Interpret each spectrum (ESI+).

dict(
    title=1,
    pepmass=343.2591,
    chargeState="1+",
    peakList=[(137.0964, 4, "C9H13O+"), (154.1227, 28, "C9H16NO+"), (155.1259, 3), (172.1332, 100, "C9H18NO2+"), (173.1367, 10)]
)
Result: Composition C18H35N2O4+; not identified further. Class: Carboxylic acids and derivatives. RT = 65 s

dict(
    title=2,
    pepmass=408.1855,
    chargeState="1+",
    peakList=[(55.9049, 3), (86.0966, 6), (91.8895, 4), (93.0895, 3), (120.0810, 5), (166.0866, 6, "C9H12NO2+"), (167.0704, 100, "C9H11O3+"), (168.0737, 11), (181.0862, 3), (183.1135, 4), (187.1075, 5), (189.2279, 3), (193.0863, 5, "C11H13O3+"), (211.0969, 17, "C11H15O4+"), (212.0919, 13, "C10H14NO4+"), (212.1007, 4), (229.1078, 5, "C11H17O5+"), (229.1185, 15), (249.1233, 5), (335.0645, 4), (386.3056, 4)]
)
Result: Ion C17H30NO10+, likely [M+NH4]+ of C17H26O10; structure open. RT = 50 s.
Ranked candidates for C17H26O10 [M+NH4]+: 52% COc1cc(CC(O)CO)cc(OC)c1OC1OC(CO)C(O)C(O)C1O; 10% Todatriol glucoside, COc1cc(CC(O)COC2OC(CO)C(O)C(O)C2O)cc(O)c1OC; 6% COc1cc(CC(O)COC2OC(CO)C(O)C(O)C2O)cc(OC)c1O; 32% something else

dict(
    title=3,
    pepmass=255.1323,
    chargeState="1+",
    peakList=[(70.0655, 12, "C4H8N+"), (84.0446, 15, "C4H6NO+"), (87.0443, 11, "C4H7O2+"), (89.0598, 12, "C4H9O2+"), (95.0493, 10, "C6H7O+"), (101.0599, 16, "C5H9O2+"), (114.0551, 19, "C5H8NO2+"), (120.0811, 11, "C8H10N+"), (126.0551, 30, "C6H8NO2+"), (130.0503, 14, "C5H8NO3+"), (136.0763, 14, "C8H10NO+"), (142.0484, 28, "C4H9NNaO3+"), (154.0866, 12, "C8H12NO2+"), (164.0707, 16, "C9H10NO2+ loss of CH10NNaO2"), (172.0609, 10, "C7H10NO4+ loss of C3H10NNa"), (192.0658, 26), (210.1130, 12), (211.1064, 12, "C8H16N2NaO3+ loss of C2H4O"), (237.1237, 14), (237.1602, 13), (238.0710, 22), (255.1327, 100, "C10H20N2NaO4+ precursor")]
)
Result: Ion C10H20N2NaO4+, likely [M+Na]+ of C10H20N2O4; structure open. Class: Carboxylic acids and derivatives. RT = 33 s

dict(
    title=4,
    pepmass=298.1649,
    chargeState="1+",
    peakList=[(55.0183, 3), (95.0854, 3), (97.0283, 5, "C5H5O2+"), (99.0443, 3), (105.0699, 3), (109.0285, 5, "C6H5O2+"), (109.1014, 3), (119.0858, 3), (137.0964, 4, "C9H13O+"), (154.1227, 17, "C9H16NO+"), (155.1262, 2), (166.1227, 66, "C10H16NO+"), (167.1261, 7), (234.1490, 3), (250.1437, 20, "C14H20NO3+ loss of CH4O2"), (251.1474, 4), (262.1437, 100, "C15H20NO3+ loss of 2 H2O"), (263.1472, 19), (280.1543, 35, "C15H22NO4+ loss of H2O"), (281.1581, 5), (298.1648, 35, "C15H24NO5+ precursor")]
)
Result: Composition C15H24NO5+; not identified further. RT = 161 s

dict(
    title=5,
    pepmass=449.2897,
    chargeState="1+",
    peakList=[(67.0545, 9, "C5H7+"), (85.0649, 100, "C5H9O+"), (95.0855, 15, "C7H11+"), (99.0440, 20, "C5H7O2+"), (99.0805, 19, "C6H11O+"), (107.0855, 14, "C8H11+"), (111.0805, 46, "C7H11O+"), (119.0857, 10, "C9H11+"), (121.1014, 13, "C9H13+"), (125.0600, 8, "C7H9O2+"), (125.0962, 8, "C8H13O+"), (147.1172, 8, "C11H15+"), (149.0963, 8, "C10H13O+"), (235.1328, 27, "C14H19O3+"), (335.1837, 16), (377.2476, 9, "C26H33O2+ loss of H8O4"), (395.2589, 16, "C26H35O3+ loss of 3 H2O"), (413.2698, 24, "C26H37O4+ loss of 2 H2O"), (414.2709, 12), (431.2787, 15, "C26H39O5+ loss of H2O"), (432.2820, 10), (449.2892, 19, "C26H41O6+ precursor")]
)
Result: Composition C26H41O6+; not identified further. RT = 224 s

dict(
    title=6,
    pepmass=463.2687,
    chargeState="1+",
    peakList=[(59.0497, 14, "C3H7O+"), (71.0494, 33, "C4H7O+"), (93.0700, 13, "C7H9+"), (95.0857, 11, "C7H11+"), (97.0649, 12, "C6H9O+"), (97.1014, 13, "C7H13+"), (99.0441, 100, "C5H7O2+"), (119.0857, 13, "C9H11+"), (121.1013, 12, "C9H13+"), (133.1017, 15, "C10H13+"), (139.0756, 41, "C8H11O2+"), (157.1015, 14, "C12H13+"), (159.1171, 11, "C12H15+"), (167.0708, 20, "C9H11O3+"), (169.1013, 11, "C13H13+"), (171.1171, 14, "C13H15+"), (173.1331, 12, "C13H17+"), (227.1279, 24, "C12H19O4+"), (227.1438, 12, "C16H19O+"), (241.1070, 12, "C12H17O5+"), (245.1385, 12, "C12H21O5+"), (409.2382, 12, "C26H33O4+ loss of 3 H2O")]
)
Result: Composition C26H39O7+; not identified further. RT = 216 s

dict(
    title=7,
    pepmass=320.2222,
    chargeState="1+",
    peakList=[(55.0547, 5, "C4H7+"), (81.0700, 7, "C6H9+"), (85.0648, 11, "C5H9O+"), (91.8885, 8), (95.0856, 9, "C7H11+"), (97.0648, 7, "C6H9O+"), (99.0440, 11, "C5H7O2+"), (101.0598, 5, "C5H9O2+"), (107.0856, 5, "C8H11+"), (109.0649, 5, "C7H9O+"), (123.0805, 9, "C8H11O+"), (125.0596, 4, "C7H9O2+"), (125.0966, 4, "C8H13O+"), (131.0858, 14, "C10H11+"), (149.0962, 100, "C10H13O+"), (150.0916, 5, "C9H12NO+"), (150.0997, 11), (154.1227, 34, "C9H16NO+"), (192.1384, 27, "C12H18NO+"), (244.1694, 5, "C16H22NO+ loss of C3H8O2"), (302.2115, 28, "C19H28NO2+ loss of H2O"), (320.2211, 7, "C19H30NO3+ precursor")]
)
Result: Composition C19H30NO3+; not identified further. RT = 216 s

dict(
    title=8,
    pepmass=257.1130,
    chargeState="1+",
    peakList=[(69.0338, 5, "C4H5O+"), (70.0654, 14, "C4H8N+"), (81.0336, 6, "C5H5O+"), (84.0445, 6, "C4H6NO+"), (84.0809, 12, "C5H10N+"), (85.0285, 20, "C4H5O2+"), (87.0442, 5, "C4H7O2+"), (97.0285, 28, "C5H5O2+"), (99.0442, 5, "C5H7O2+"), (101.0598, 7, "C5H9O2+"), (111.0442, 7, "C6H7O2+"), (114.0665, 6), (116.0709, 7, "C5H10NO2+"), (138.0555, 6, "C7H8NO2+"), (141.0661, 36, "C6H9N2O2+"), (143.0705, 23, "C7H11O3+"), (156.0656, 6, "C7H10NO3+"), (194.0815, 5, "C10H12NO3+ loss of CH5NO2"), (213.1234, 6, "C10H17N2O3+ loss of CO2"), (240.0862, 12, "C11H14NO5+ loss of NH3"), (241.1177, 5), (257.1127, 100, "C11H17N2O5+ precursor")]
)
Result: Tentative composition C11H17N2O5+. RT = 18 s.
Ranked candidates for C11H16N2O5 [M+H]+: 44% O=C(O)C1CCCN1C(=O)C1CCCN1C(=O)O; 4% edoxudine, CCc1cn(C2CC(O)C(CO)O2)c(=O)[nH]c1=O; 52% something else

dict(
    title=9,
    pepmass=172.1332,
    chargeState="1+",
    peakList=[(81.0700, 16, "C6H9+ loss of C3H9NO2"), (89.9399, 4), (93.0699, 5, "C7H9+ loss of C2H9NO2"), (95.0492, 6, "C6H7O+ loss of C3H11NO"), (95.0855, 10, "C7H11+ loss of C2H7NO2"), (97.0648, 8, "C6H9O+ loss of C3H9NO"), (100.1121, 13, "C6H14N+ loss of C3H4O2"), (109.0649, 28, "C7H9O+ loss of C2H9NO"), (109.1014, 4, "C8H13+ loss of CH5NO2"), (111.0442, 8), (119.0857, 8, "C9H11+ loss of 2 H2O + NH3"), (127.0755, 12, "C7H11O2+ loss of C2H7N"), (130.9667, 11), (137.0600, 39), (137.0964, 35, "C9H13O+ loss of H2O + NH3"), (148.9771, 17), (150.0142, 6), (154.1228, 100, "C9H16NO+ loss of H2O"), (155.0704, 9), (155.1068, 8, "C9H15O2+ loss of NH3"), (155.1261, 10), (172.1333, 55, "C9H18NO2+ precursor")]
)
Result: Composition C9H18NO2+; not identified further. RT = 85 s.
Ranked candidates for C9H17NO2 [M+H]+: 41% gabapentin, NCC1(CC(=O)O)CCCCC1; 59% something else

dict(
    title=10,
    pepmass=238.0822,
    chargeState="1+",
    peakList=[(55.0547, 2, "C4H7+"), (81.0336, 2, "C5H5O+"), (87.0440, 2, "C4H7O2+"), (101.0598, 3, "C5H9O2+"), (112.0507, 3, "C4H6N3O+"), (113.0584, 14), (124.0760, 4, "C7H10NO+"), (136.0396, 8, "C7H6NO2+"), (136.0760, 16, "C8H10NO+"), (138.0552, 2, "C7H8NO2+"), (140.0345, 3, "C6H6NO3+ loss of C4H6N2O"), (140.0713, 2, "C7H10NO2+ loss of C3H2N2O2"), (164.0341, 10, "C8H6NO3+ loss of C2H6N2O"), (165.0548, 9, "C9H9O3+ loss of CH3N3O"), (168.0656, 8, "C8H10NO3+ loss of C2H2N2O"), (178.0500, 5, "C9H8NO3+ loss of CH4N2O"), (182.0815, 10, "C9H12NO3+ loss of CN2O"), (192.0770, 15, "C9H10N3O2+ loss of CH2O2"), (193.0976, 6), (220.0717, 18, "C10H10N3O3+ loss of H2O"), (221.0754, 2), (238.0822, 100, "C10H12N3O4+ precursor")]
)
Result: Composition C10H12N3O4+; not identified further. RT = 25 s

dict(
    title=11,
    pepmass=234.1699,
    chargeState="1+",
    peakList=[(55.0547, 7, "C4H7+"), (70.0654, 4, "C4H8N+"), (72.0810, 7, "C4H10N+"), (83.0493, 6, "C5H7O+"), (86.0602, 4, "C4H8NO+"), (86.0965, 41, "C5H12N+"), (87.0998, 6), (88.0393, 3, "C3H6NO2+"), (95.0604, 4), (98.0965, 14, "C6H12N+"), (101.0598, 13, "C5H9O2+"), (102.0549, 3, "C4H8NO2+"), (111.0442, 13, "C6H7O2+"), (113.9638, 6), (116.1071, 18, "C6H14NO+"), (118.0864, 5, "C5H12NO2+"), (134.1180, 7, "C6H16NO2+"), (162.1026, 6), (193.9305, 5), (216.0545, 3), (216.1595, 29, "C11H22NO3+ loss of H2O"), (234.1700, 100, "C11H24NO4+ precursor")]
)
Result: Ion C11H24NO4+, likely [M+H]+ of C11H23NO4; structure open. RT = 22 s

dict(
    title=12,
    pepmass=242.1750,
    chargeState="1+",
    peakList=[(85.0648, 2), (86.0964, 5, "C5H12N+"), (95.0491, 3), (95.0856, 3), (99.0440, 2), (107.0855, 3), (109.0650, 6, "C7H9O+"), (138.1281, 11, "C9H16N+"), (143.1070, 3), (149.0961, 4), (154.1227, 6, "C9H16NO+ loss of C4H8O2"), (166.1227, 84, "C10H16NO+ loss of C3H8O2"), (167.1259, 10), (184.1335, 100, "C10H18NO2+ loss of C3H6O"), (185.1370, 11), (196.0974, 3), (197.1287, 5), (207.1382, 5, "C13H19O2+ loss of H2O + NH3"), (215.0815, 13), (224.1648, 5, "C13H22NO2+ loss of H2O"), (225.1230, 3), (242.1750, 88, "C13H24NO3+ precursor")]
)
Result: Ion C13H24NO3+, likely [M+H]+ of C13H23NO3; structure open. RT = 122 s

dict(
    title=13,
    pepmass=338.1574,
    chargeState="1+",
    peakList=[(70.0654, 1, "C4H8N+"), (81.0699, 1, "C6H9+"), (84.0809, 1, "C5H10N+"), (91.8895, 1), (93.0699, 1, "C7H9+"), (95.0491, 1, "C6H7O+"), (95.0854, 1, "C7H11+"), (107.0855, 1, "C8H11+"), (109.0650, 1, "C7H9O+"), (139.1119, 1, "C9H15O+"), (143.1181, 1), (167.0703, 1, "C9H11O3+"), (176.1052, 1, "C9H15NNaO+"), (185.0424, 2, "C6H10NaO5+"), (214.1077, 1, "C10H16NO4+"), (234.0864, 1), (248.1257, 11, "C12H19NNaO3+ loss of C3H6O3"), (249.1293, 1), (278.1361, 2, "C13H21NNaO4+ loss of C2H4O2"), (302.1363, 2), (320.1463, 2, "C15H23NNaO5+ loss of H2O"), (338.1573, 100, "C15H25NNaO6+ precursor")]
)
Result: Ion C15H25NNaO6+, likely [M+Na]+ of C15H25NO6; structure open. RT = 164 s

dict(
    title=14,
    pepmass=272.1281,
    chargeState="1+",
    peakList=[(55.0547, 9, "C4H7+"), (81.0699, 4, "C6H9+"), (83.0492, 4, "C5H7O+"), (95.0492, 6, "C6H7O+"), (97.0648, 7, "C6H9O+"), (99.0441, 4, "C5H7O2+"), (101.0598, 17, "C5H9O2+"), (123.0805, 4, "C8H11O+"), (127.0757, 7, "C7H11O2+"), (141.0912, 4, "C8H13O2+"), (154.1227, 10), (159.0804, 5, "C11H11O+"), (172.0757, 55, "C11H10NO+"), (173.0791, 5), (177.0914, 4, "C11H13O2+ loss of C5H5NO"), (181.0861, 4, "C10H13O3+ loss of C6H5N"), (205.0819, 6), (219.1014, 11, "C13H15O3+ loss of C3H3N"), (237.1123, 8), (239.1279, 5), (255.1231, 6), (272.1281, 100, "C16H18NO3+ precursor")]
)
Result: Composition C16H18NO3+; not identified further. RT = 162 s

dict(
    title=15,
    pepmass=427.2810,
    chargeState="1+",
    peakList=[(120.0810, 2), (154.1228, 100, "C9H16NO+"), (155.1261, 11), (196.1335, 8, "C11H18NO2+"), (214.1440, 34, "C11H20NO3+"), (215.1473, 4), (235.1079, 4)]
)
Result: Composition C22H39N2O6+; not identified further. RT = 177 s.
Ranked candidates for C11H19NO3 [2M+H]+: 30% 2-[1-(acetamidomethyl)cyclohexyl]acetic acid, CC(=O)NCC1(CC(=O)O)CCCCC1; 70% something else

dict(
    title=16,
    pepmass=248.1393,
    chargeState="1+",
    peakList=[(74.0715, 5), (85.0649, 4, "C5H9O+"), (91.0543, 21, "C7H7+"), (105.0700, 20, "C8H9+"), (113.0585, 3), (114.0664, 100, "C4H8N3O+"), (115.0633, 2), (115.0696, 3), (117.0701, 13, "C9H9+"), (134.0968, 3), (147.0807, 4, "C10H11O+"), (167.1068, 5, "C10H15O2+ loss of C3H3N3"), (176.1074, 6, "C11H14NO+ loss of C2H4N2O"), (204.1020, 6, "C12H14NO2+ loss of CH4N2"), (224.9274, 4), (230.1287, 5, "C13H16N3O+ loss of H2O"), (231.1133, 7, "C13H15N2O2+ loss of NH3"), (248.1394, 88, "C13H18N3O2+ precursor")]
)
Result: Ion C13H18N3O2+, likely [M+H]+ of C13H17N3O2; structure open. Class: Carboxylic acids and derivatives. RT = 73 s

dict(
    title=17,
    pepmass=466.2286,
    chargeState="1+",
    peakList=[(51.9095, 20), (66.0377, 5), (70.0654, 10), (72.0810, 11), (86.0965, 15), (107.0492, 11, "C7H7O+"), (136.0761, 7), (153.1275, 9, "C10H17O+"), (163.0753, 40, "C10H11O2+"), (167.0702, 46, "C9H11O3+"), (180.2156, 5), (195.1024, 28, "C11H15O3+"), (213.1122, 100, "C11H17O4+"), (214.1162, 15), (268.0629, 6), (281.1355, 15), (287.1487, 48, "C14H23O6+"), (288.1519, 6), (312.2757, 7), (365.2847, 6), (376.0262, 6), (449.1780, 16)]
)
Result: Ion C20H36NO11+, likely [M+NH4]+ of C20H32O11; structure open. RT = 147 s.
Ranked candidates for C20H32O11 [M+NH4]+: 14% COc1cc(CCCO)cc(OC)c1OC(CO)COC1OC(CO)C(O)C(O)C1O (in silico); 6% COc1cc(OC(CO)COC2OC(CO)C(O)C(O)C2O)c(OC)cc1CCCO; 80% something else

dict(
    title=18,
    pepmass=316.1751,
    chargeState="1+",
    peakList=[(86.0965, 5, "C5H12N+"), (97.0285, 4), (99.0441, 8, "C5H7O2+"), (109.0285, 4), (119.0858, 3), (137.0964, 4), (154.1227, 18, "C9H16NO+"), (155.1068, 4), (159.0916, 4), (166.1227, 63, "C10H16NO+"), (167.1259, 6), (237.1485, 3), (250.1437, 23, "C14H20NO3+ loss of CH6O3"), (251.1470, 5), (262.1437, 100, "C15H20NO3+ loss of 3 H2O"), (263.1472, 20), (265.1434, 3), (280.1542, 40, "C15H22NO4+ loss of 2 H2O"), (281.1578, 7), (283.1540, 4), (298.1648, 50, "C15H24NO5+ loss of H2O"), (299.1682, 10)]
)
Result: Ion C15H26NO6+, likely [M+H]+ of C15H25NO6; structure open. RT = 163 s.
Ranked candidates for C15H25NO6 [M+H]+: 15% O=C(CN1CC2(CCCCC2)CC1=O)C(O)C(O)C(O)CO (in silico); 85% something else

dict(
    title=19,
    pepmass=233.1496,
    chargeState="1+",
    peakList=[(56.0499, 9, "C3H6N+"), (74.0603, 100, "C3H8NO+"), (86.0965, 42, "C5H12N+"), (87.0999, 20), (99.0441, 10, "C5H7O2+"), (100.0757, 4), (113.9638, 9), (132.0294, 7, "C4H6NO4+"), (132.1022, 24, "C6H14NO2+"), (146.0272, 38), (156.1018, 5, "C8H14NO2+ loss of C2H7NO2"), (174.1126, 5, "C8H16NO3+ loss of C2H5NO"), (181.0862, 6), (187.1443, 14, "C9H19N2O2+ loss of CH2O2"), (192.0329, 17), (193.9303, 10), (199.0970, 6), (207.0319, 4), (215.1388, 6, "C10H19N2O3+ loss of H2O"), (216.1230, 8, "C10H18NO4+ loss of NH3"), (217.0974, 5), (233.1497, 11, "C10H21N2O4+ precursor")]
)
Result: Ion C10H21N2O4+, likely [M+H]+ of C10H20N2O4; structure open. Class: Carboxylic acids and derivatives. RT = 39 s

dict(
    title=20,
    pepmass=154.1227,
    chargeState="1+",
    peakList=[(55.0183, 9, "C3H3O+ loss of C6H13N"), (67.0546, 4, "C5H7+ loss of C4H9NO"), (72.9374, 3), (81.0700, 1), (91.0542, 4, "C7H7+ loss of C2H9NO"), (93.0699, 3, "C7H9+ loss of C2H7NO"), (95.0492, 1), (95.0855, 9, "C7H11+ loss of C2H5NO"), (97.0649, 1), (109.0649, 1), (109.1013, 7, "C8H13+ loss of CH3NO"), (110.0965, 2, "C7H12N+ loss of C2H4O"), (112.0758, 1), (113.9639, 9), (119.0857, 10, "C9H11+ loss of H2O + NH3"), (126.1279, 2, "C8H16N+ loss of CO"), (131.9743, 2), (136.1124, 4, "C9H14N+ loss of H2O"), (137.0964, 39, "C9H13O+ loss of NH3"), (138.0997, 5), (149.9617, 1), (154.1227, 100, "C9H16NO+ precursor")]
)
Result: Composition C9H16NO+; not identified further. RT = 72 s

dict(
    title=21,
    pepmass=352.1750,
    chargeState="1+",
    peakList=[(86.0965, 5, "C5H12N+"), (91.8884, 8), (95.0491, 5, "C6H7O+"), (107.0492, 33, "C7H7O+"), (109.0647, 5, "C7H9O+"), (123.0441, 6, "C7H7O2+"), (139.1118, 5, "C9H15O+"), (146.0603, 47, "C9H8NO+"), (147.0441, 6, "C9H7O2+"), (147.0635, 7), (148.0474, 5), (158.1542, 5, "C9H20NO+"), (162.0914, 9, "C10H12NO+"), (165.0549, 16, "C9H9O3+"), (192.0658, 100, "C10H10NO3+"), (193.0692, 14), (208.0969, 6, "C11H14NO3+"), (238.0709, 42, "C11H12NO5+"), (239.0742, 8), (306.1697, 11, "C17H24NO4+ loss of CH2O2"), (307.1738, 6), (352.1798, 16, "C18H26NO6+ precursor")]
)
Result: Ion C18H26NO6+, likely [M+H]+ of C18H25NO6; structure open. Class: Carboxylic acids and derivatives. RT = 164 s

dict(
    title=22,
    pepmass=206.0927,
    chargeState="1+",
    peakList=[(83.0241, 3), (95.0491, 5, "C6H7O+"), (95.0603, 3), (108.0445, 4, "C6H6NO+ loss of C4H6N2O"), (112.0507, 100, "C4H6N3O+ loss of C6H6O"), (113.0541, 4), (122.0602, 22, "C7H8NO+ loss of C3H4N2O"), (123.0635, 2), (150.0552, 4, "C8H8NO2+ loss of C2H4N2"), (160.0753, 4), (162.0915, 7), (162.1021, 3), (163.0741, 5), (163.0865, 5, "C9H11N2O+ loss of HNCO"), (164.0820, 30, "C8H10N3O+ loss of C2H2O"), (165.0660, 4), (165.0853, 3), (178.0977, 4, "C9H12N3O+ loss of CO"), (206.0926, 56, "C10H12N3O2+ precursor")]
)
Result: Tentative composition C10H12N3O2+. RT = 26 s

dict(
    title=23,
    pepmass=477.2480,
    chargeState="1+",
    peakList=[(71.0494, 31, "C4H7O+"), (99.0440, 100, "C5H7O2+"), (107.0856, 7, "C8H11+"), (139.0756, 10, "C8H11O2+"), (143.0857, 7, "C11H11+"), (157.1012, 13, "C12H13+"), (171.1168, 19, "C13H15+"), (183.1172, 7, "C14H15+"), (185.1328, 7, "C14H17+"), (197.1329, 10, "C15H17+"), (199.1484, 11, "C15H19+"), (213.1639, 8, "C16H21+"), (227.1794, 13, "C17H23+"), (239.1428, 8, "C17H19O+"), (245.1534, 8, "C16H21O2+"), (247.1329, 9, "C15H19O3+"), (265.1434, 9, "C15H21O4+"), (273.1847, 7, "C18H25O2+"), (361.2007, 11, "C21H29O5+"), (371.2215, 8, "C23H31O4+"), (459.2372, 12, "C26H35O7+ loss of H2O"), (477.2479, 8, "C26H37O8+ precursor")]
)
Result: Composition C26H37O8+; not identified further. RT = 193 s

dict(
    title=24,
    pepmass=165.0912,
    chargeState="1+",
    peakList=[(67.0545, 3), (81.0700, 2), (84.9598, 86), (93.0698, 2), (95.0855, 7, "C7H11+ loss of C3H2O2"), (102.9703, 12), (107.0856, 4, "C8H11+ loss of C2H2O2"), (119.0857, 3), (120.0810, 8), (120.9810, 3), (123.0806, 100, "C8H11O+ loss of C2H2O"), (124.0838, 9), (125.9864, 4), (142.9785, 2), (143.9971, 4), (147.0806, 2), (165.0913, 3, "C10H13O2+ precursor")]
)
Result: Composition C10H13O2+; not identified further. RT = 165 s

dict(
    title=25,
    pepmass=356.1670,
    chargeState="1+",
    peakList=[(70.0654, 4, "C4H8N+"), (86.0964, 7, "C5H12N+"), (111.0442, 5, "C6H7O2+"), (116.0707, 4, "C5H10NO2+"), (143.0318, 22, "C4H8NaO4+"), (154.1226, 19, "C9H16NO+"), (172.1333, 63, "C9H18NO2+"), (173.1369, 4), (176.1048, 7, "C9H15NNaO+"), (194.1157, 31, "C9H17NNaO2+"), (195.1187, 3), (218.1152, 10, "C11H17NNaO2+"), (236.1256, 69, "C11H19NNaO3+"), (237.1292, 11), (240.1229, 7, "C12H18NO4+"), (243.1346, 4), (248.1254, 4, "C12H19NNaO3+"), (320.1471, 26), (321.1495, 5), (338.1572, 83, "C15H25NNaO6+ loss of H2O"), (339.1603, 20), (356.1678, 100, "C15H27NNaO7+ precursor")]
)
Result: Ion C15H27NNaO7+, likely [M+Na]+ of C15H27NO7; structure open. RT = 63 s
